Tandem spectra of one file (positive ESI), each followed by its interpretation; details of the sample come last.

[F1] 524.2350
86.097	152	C5H12N+
133.061	162	C4H9N2O3+
136.076	999	C8H10NO+
137.079	117
171.041	42	C6H7N2O4+
185.056	53	C7H9N2O4+
188.068	36
213.051	85
230.077	64
231.061	207	C6H9N5O5+•
248.088	269
249.160	455	C12H19N5O+•
250.163	68
251.103	90
277.155	86
279.098	115
392.182	64	C19H26N3O6+
411.151	57
Result: C23H34N5O9+; most likely C23H33N5O9 as [M+H]+. No structure assigned. Class: Polypeptides. It comes off at 99 s.

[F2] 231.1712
69.070	86	C5H9+
70.065	266	C4H8N+
83.061	42	C4H7N2+
84.082	77	C5H10N+
86.097	999	C5H12N+
110.071	168
118.921	80
119.009	61
125.019	74
133.006	51
135.024	65
136.932	196
137.020	45
154.943	141
164.985	60
172.953	80
Result: C11H23N2O3+; most likely C11H22N2O3 as [M+H]+. No structure assigned. It comes off at 75 s.

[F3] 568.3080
70.066	128	C4H8N+
155.082	124	C7H11N2O2+
168.077	156	C7H10N3O2+
183.149	142	C10H19N2O+
186.088	140	C7H12N3O3+
211.144	152
266.114	748
267.116	114
283.140	359
286.176	488	C11H22N6O3+•
308.197	88
335.172	171
363.165	165
383.229	999
384.232	222
448.256	85
550.297	207	C29H37FN7O3+
568.306	96	C29H39FN7O4+ precursor
Result: Level 4: C29H38FN7O4 | [M+H]+. It comes off at 175 s.

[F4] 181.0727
67.031	34
83.061	112	C4H7N2+
94.042	33
96.056	33
97.970	59
108.055	101
109.040	41	C5H5N2O+
110.072	290	C5H8N3+
113.035	84	C4H5N2O2+
113.963	31
122.059	184	C5H6N4+•
123.044	205	C5H5N3O+•
135.066	88
137.082	142	C6H9N4+
138.066	999	C6H8N3O+
139.068	33
163.062	302	C7H7N4O+
181.072	533	C7H9N4O2+ precursor
Result: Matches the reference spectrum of Theobromine. Formula C7H8N4O2, ion [M+H]+, structure Cn1cnc2c1c(=O)[nH]c(=O)n2C. It comes off at 78 s.

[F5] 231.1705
70.066	575	C4H8N+
72.082	850	C4H10N+
83.060	80	C4H7N2+
84.080	132	C5H10N+
86.097	488	C5H12N+
93.045	59	C5H5N2+
110.071	217
116.071	999	C5H10NO2+
117.075	102
118.921	95
120.082	56	C8H10N+
123.023	56
125.018	114
127.087	143	C6H11N2O+
135.022	75
136.933	167
137.022	56
154.943	137
Result: C11H23N2O3+; most likely C11H22N2O3 as [M+H]+. No structure assigned. It comes off at 120 s.

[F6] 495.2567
70.064	73
126.057	136
127.088	579	C6H11N2O+
147.078	126	C5H11N2O3+
155.082	999	C7H11N2O2+
156.086	119
169.064	65
195.115	113	C10H15N2O2+
213.124	362	C10H17N2O3+
244.131	514	C10H18N3O4+
245.133	116
252.134	156
266.115	130	C12H16N3O4+
283.139	92	C7H19N6O6+
310.175	310
341.183	722	C15H25N4O5+
342.185	122
495.256	92	C22H35N6O7+ precursor
Result: C22H35N6O7+; most likely C22H34N6O7 as [M+H]+. No structure assigned. It comes off at 77 s.
Structure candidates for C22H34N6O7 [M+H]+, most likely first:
- NCC(=O)N1CCCC1C(=O)N1CCCC1C(=O)N1CCCC1C(=O)NC(CCC(N)=O)C(=O)O (in silico) 0.23
- something else 0.77

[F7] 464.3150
95.084	76
105.069	55
140.068	58
155.012	92	C3H8O5P+
245.150	112
292.301	999	C20H38N+
293.308	175
310.313	345	C20H40NO+
311.316	58
390.280	100	C20H41NO4P+
391.271	57
461.327	72
464.315	61	C23H47NO6P+ precursor
Result: C23H47NO6P+; most likely C23H46NO6P as [M+H]+. No structure assigned. It comes off at 417 s.
Structure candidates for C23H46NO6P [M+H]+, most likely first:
- CCCCCC=CCC=CCCCCCCCCNCCOP(=O)(O)OCC(O)CO (in silico) 0.14
- something else 0.86

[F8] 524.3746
86.098	53
104.109	239	C5H14NO+
105.111	17
125.001	53	C2H6O4P+
184.075	999	C5H15NO4P+
185.079	61
258.112	30
341.309	42
506.365	44	C26H53NO6P+
507.366	18
524.375	172	C26H55NO7P+ precursor
Result: Lipid: LPC 18:0 (C26H54NO7P, [M+H]+). It comes off at 439 s.

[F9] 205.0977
91.055	78	C7H7+
115.055	203	C9H7+
117.060	110
118.066	999	C8H8N+ from *c1c[nH]c2ccccc12
119.069	54
130.066	131	C9H8N+ indolylmethyl (quinolinium)
132.081	277	C9H10N+ from *Cc1c[nH]c2ccccc12
142.066	230	C10H8N+
143.073	400	C10H9N+•
144.081	442	C10H10N+
145.084	34
146.061	887	C9H8NO+
147.064	52
155.060	40
159.093	161	C10H11N2+ tryptophan immonium
160.078	25
170.060	163	C11H8NO+
188.071	117	C11H10NO2+
Result: C11H12N2O2, seen as [M+H]+. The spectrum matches Tryptophan, NC(Cc1c[nH]c2ccccc12)C(=O)O (MSI level 2). It comes off at 88 s.

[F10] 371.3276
142.940	128
268.265	999	C17H34NO+
269.267	176
311.133	95
Result: Ion formula C21H43N2O3+; adduct and structure open. It comes off at 367 s.

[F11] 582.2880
116.071	122	C5H10NO2+
127.086	237
129.067	96	C5H9N2O2+
155.082	528	C7H11N2O2+
195.114	106	C10H15N2O2+
213.124	999	C10H17N2O3+
214.128	100
216.098	164	C8H14N3O4+
252.136	304	C12H18N3O3+
273.119	218	C9H21O9+
310.177	976	C15H24N3O4+
311.137	280
311.179	251
353.146	183
367.197	487
370.172	102
467.223	173
582.290	301	C25H40N7O9+ precursor
Result: C25H40N7O9+; most likely C25H39N7O9 as [M+H]+. No structure assigned. It comes off at 71 s.
Structure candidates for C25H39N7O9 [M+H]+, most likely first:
- NC(=O)CCC(NC(=O)C(N)CO)C(=O)NCC(=O)N1CCCC1C(=O)N1CCCC1C(=O)N1CCCC1C(=O)O (in silico) 0.22
- something else 0.78

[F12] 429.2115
70.066	31	C4H8N+
84.082	21
116.074	40
126.058	30
127.087	23	C6H11N2O+
138.053	100
155.083	26
172.100	22
213.125	34	C10H17N2O3+
217.096	62	C10H14N2NaO2+
235.106	288
236.111	51
244.127	37	C8H19N3NaO4+
245.113	22	C8H18N2NaO5+
332.159	472	C15H23N3NaO4+
333.162	135
411.163	18
429.211	999	C20H30N4NaO5+ precursor
Result: C20H30N4NaO5+; most likely C20H30N4O5 as [M+Na]+. No structure assigned. It comes off at 77 s.
Structure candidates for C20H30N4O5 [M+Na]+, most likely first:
- O=C(O)C1CCCN1C(=O)C1CCCN1C(=O)C1CCCN1C(=O)C1CCCN1 (in silico) 0.20
- O=C(OC(=O)C1CCCN1C(=O)C1CCCN1)C1CCCN1C(=O)C1CCCN1 0.10
- something else 0.70

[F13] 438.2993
83.088	16
84.082	25
97.103	16
98.097	16
98.985	45	H4O4P+
155.013	93
164.986	24
197.992	17
266.286	999	C18H36N+
267.288	247
268.296	25
284.296	295	C18H38NO+
285.299	65
337.277	22
339.164	14
364.260	55
420.289	54	C21H43NO5P+
438.297	67	C21H45NO6P+ precursor
Result: C21H45NO6P+; most likely C21H44NO6P as [M+H]+. No structure assigned. It comes off at 404 s.

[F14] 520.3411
86.097	44	C5H12N+
104.108	207	C5H14NO+
125.000	86	C2H6O4P+
163.013	15
166.066	18
184.075	999	C5H15NO4P+
185.078	68
186.077	21
195.005	27
208.000	15
258.108	25
313.274	35
415.219	22
433.239	43	C21H38O7P+
434.243	18
502.330	54	C26H49NO6P+
520.336	122
Result: Lipid: LPC 18:2 (C26H50NO7P, [M+H]+). The chain is known only by its carbons and double bonds. It comes off at 388 s.

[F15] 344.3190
83.087	74	C6H11+
85.102	61	C6H13+
95.088	78
109.102	49	C8H13+
254.288	81
266.286	999	C18H36N+
267.293	119
284.298	456
285.300	58
308.293	106
326.307	323	C20H40NO2+
327.316	48
Result: Lipid Cer 20:0;O2 (C20H41NO3, [M+H]+); chains and positions are not fixed. It comes off at 435 s.

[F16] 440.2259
70.066	49	C4H8N+
112.088	100	C5H10N3+
115.087	63	C5H11N2O+
116.071	296	C5H10NO2+
127.087	53	C6H11N2O+
173.093	553	C7H13N2O3+
174.096	62
181.098	64	C9H13N2O2+
209.093	150	C10H13N2O3+
226.120	48	C10H16N3O3+
240.146	155
251.114	67	C11H15N4O3+
268.141	302	C11H18N5O3+
269.143	47
297.169	55	C12H21N6O3+
312.168	45	C13H22N5O4+
343.172	77
440.226	999	C18H30N7O6+ precursor
Result: C18H30N7O6+; most likely C18H29N7O6 as [M+H]+. No structure assigned. It comes off at 58 s.
Structure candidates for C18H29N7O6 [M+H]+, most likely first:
- N=C(N)NCCCC(NC(=O)C1CCC(=O)N1)C(=O)NCC(=O)N1CCCC1C(=O)O (in silico) 0.21
- something else 0.79

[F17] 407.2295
70.066	171	C4H8N+
98.061	237	C5H8NO+
99.064	19
110.072	21
116.071	138	C5H10NO2+
126.055	334	C6H8NO2+
127.058	24
129.104	26
155.083	20
167.118	136
195.113	208	C10H15N2O2+
213.124	999	C10H17N2O3+
214.126	178
226.119	22
244.129	23
310.177	494	C15H24N3O4+
311.180	105
407.230	154	C20H31N4O5+ precursor
Result: C20H31N4O5+; most likely C20H30N4O5 as [M+H]+. No structure assigned. It comes off at 70 s.
Structure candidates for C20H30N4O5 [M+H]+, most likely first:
- O=C(O)C1CCCN1C(=O)C1CCCN1C(=O)C1CCCN1C(=O)C1CCCN1 (in silico) 0.22
- O=C(OC(=O)C1CCCN1C(=O)C1CCCN1)C1CCCN1C(=O)C1CCCN1 0.04
- something else 0.74

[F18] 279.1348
70.066	83	C4H8N+ pyrrolinium (proline/pyrrolidine immonium)
84.082	13
91.055	220	C7H7+ benzyl/tropylium
92.058	25
100.077	27
107.050	15
109.064	16
110.072	40
114.056	14	C5H8NO2+ from *N1CCCC1C(=O)O
116.071	295	C5H10NO2+ from *N1CCCC1C(=O)O
117.074	20
118.067	21
119.050	236	C8H7O+
120.053	28
136.076	999	C8H10NO+ tyrosine immonium
137.079	85
147.045	20	C9H7O2+
199.109	12
Result: Putatively tyrosyl-proline (C14H18N2O4, [M+H]+): NC(Cc1ccc(O)cc1)C(=O)N1CCCC1C(=O)O. It comes off at 81 s.

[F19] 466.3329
84.082	27
98.985	17
142.028	16
155.012	67	C3H8O5P+
294.318	999	C20H40N+
295.322	242
296.323	25
312.328	244	C20H42NO+
313.331	67
392.296	63	C20H43NO4P+
393.297	16
448.323	55	C23H47NO5P+
449.327	16
466.333	80	C23H49NO6P+ precursor
Result: C23H49NO6P+; most likely C23H48NO6P as [M+H]+. No structure assigned. Class: Glycerophospholipids. It comes off at 440 s.
Structure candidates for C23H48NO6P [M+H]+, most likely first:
- CCCCCCCCC=CCCCCCCCCNCCOP(=O)(O)OCC(O)CO (in silico) 0.09
- something else 0.91

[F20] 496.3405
86.099	72
104.107	227	C5H14NO+
124.999	86
136.921	21
154.939	22
166.063	26
184.074	999	C5H15NO4P+
185.076	49
258.110	27
313.272	44
339.163	20
339.288	26
351.150	22
369.168	47
373.208	24
475.207	24
478.329	34
496.342	180	C24H51NO7P+ precursor
Result: Fragments are those of a lysophosphatidylcholine. Mass fits LPC 16:0, C24H50NO7P, as [M+H]+. It comes off at 401 s.

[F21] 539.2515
70.066	114	C4H8N+
86.096	29
116.072	21
120.082	167	C8H10N+
166.087	31
186.093	33
204.101	35
217.135	28
231.114	100	C13H15N2O2+
232.115	26
245.132	26
249.125	286	C13H17N2O3+
250.128	54
263.140	999	C14H19N2O3+
264.143	179
265.146	21
277.118	45
410.209	19
Result: Ion formula C28H35N4O7+; adduct and structure open. It comes off at 239 s.

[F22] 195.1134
70.066	319	C4H8N+
72.937	73
84.081	71	C5H10N+
98.061	999	C5H8NO+
107.051	159	C7H7O+
134.973	65
135.044	146	C8H7O2+
136.049	60
136.931	54
138.067	172
144.960	62
164.986	158
195.113	556	C10H15N2O2+ precursor
Result: Ion formula C10H15N2O2+; adduct and structure open. It comes off at 103 s.

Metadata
Source: Homo sapiens
Acquired on: maXis
Study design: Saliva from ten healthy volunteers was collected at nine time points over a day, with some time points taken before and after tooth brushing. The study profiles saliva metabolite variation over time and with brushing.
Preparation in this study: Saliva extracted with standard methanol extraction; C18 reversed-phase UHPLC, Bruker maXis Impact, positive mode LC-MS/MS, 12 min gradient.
Sample: treatment: before tooth brushing; extract: methanol; time: time point 1; material: saliva
Project: SEED - Saliva Metabolomics
Tags: SEED, Saliva
